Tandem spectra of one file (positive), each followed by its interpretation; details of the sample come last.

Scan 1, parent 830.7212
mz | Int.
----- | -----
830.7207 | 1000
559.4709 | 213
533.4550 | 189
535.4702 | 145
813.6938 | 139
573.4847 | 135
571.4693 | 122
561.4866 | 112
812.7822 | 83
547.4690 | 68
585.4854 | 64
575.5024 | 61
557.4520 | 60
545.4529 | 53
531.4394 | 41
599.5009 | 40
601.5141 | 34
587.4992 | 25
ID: Lipid: TG 49:4 (C52H92O6, [M+NH4]+). Eluted at 590 s.
Peaks:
  830.7207 precursor
  813.6938 C52H93O6+ (loss of NH3)
  599.5009 C39H67O4+
  585.4854 C38H65O4+
  575.5024 C37H67O4+
  573.4847 C37H65O4+
  571.4693 C37H63O4+
  561.4866 C36H65O4+
  559.4709 C36H63O4+
  547.4690 C35H63O4+
  535.4702 C34H63O4+
  533.4550 C34H61O4+
  531.4394 C34H59O4+

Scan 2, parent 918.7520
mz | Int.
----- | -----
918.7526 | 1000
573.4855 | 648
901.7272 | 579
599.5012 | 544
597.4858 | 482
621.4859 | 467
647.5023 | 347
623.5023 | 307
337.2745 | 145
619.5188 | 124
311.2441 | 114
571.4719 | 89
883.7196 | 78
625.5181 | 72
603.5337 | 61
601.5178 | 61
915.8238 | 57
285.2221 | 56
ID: Level 3: TG 56:9 | C59H96O6 | [M+NH4]+. Eluted at 589 s.
Peaks:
  918.7526 precursor
  901.7272 C59H97O6+ (loss of NH3)
  883.7196 C59H95O5+ (loss of H2O + NH3)
  647.5023 C43H67O4+
  625.5181 C41H69O4+
  623.5023 C41H67O4+
  621.4859 C41H65O4+
  619.5188 C38H69NO5+•
  603.5337 C39H71O4+
  601.5178 C39H69O4+
  599.5012 C39H67O4+
  597.4858 C39H65O4+
  573.4855 C37H65O4+
  571.4719 C37H63O4+
  337.2745 C21H37O3+
  285.2221 C20H29O+

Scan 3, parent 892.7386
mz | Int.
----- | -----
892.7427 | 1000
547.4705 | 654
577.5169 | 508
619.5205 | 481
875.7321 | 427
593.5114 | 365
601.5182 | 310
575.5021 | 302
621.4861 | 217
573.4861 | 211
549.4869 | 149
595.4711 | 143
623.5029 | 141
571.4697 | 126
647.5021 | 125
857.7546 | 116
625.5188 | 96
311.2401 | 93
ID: Composition C57H98NO6+; not identified further. Class: Glycerolipids. (p = 0.99). Eluted at 591 s.
Peaks:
  892.7427 precursor
  875.7321 C57H97NO5+•
  647.5021 C43H67O4+
  625.5188 C41H69O4+
  623.5029 C41H67O4+
  621.4861 C41H65O4+
  619.5205 C38H69NO5+•
  601.5182 C39H69O4+
  595.4711 C39H63O4+
  593.5114 C37H69O5+
  577.5169 C37H69O4+
  575.5021 C37H67O4+
  573.4861 C37H65O4+
  571.4697 C37H63O4+
  549.4869 C35H65O4+
  547.4705 C35H63O4+

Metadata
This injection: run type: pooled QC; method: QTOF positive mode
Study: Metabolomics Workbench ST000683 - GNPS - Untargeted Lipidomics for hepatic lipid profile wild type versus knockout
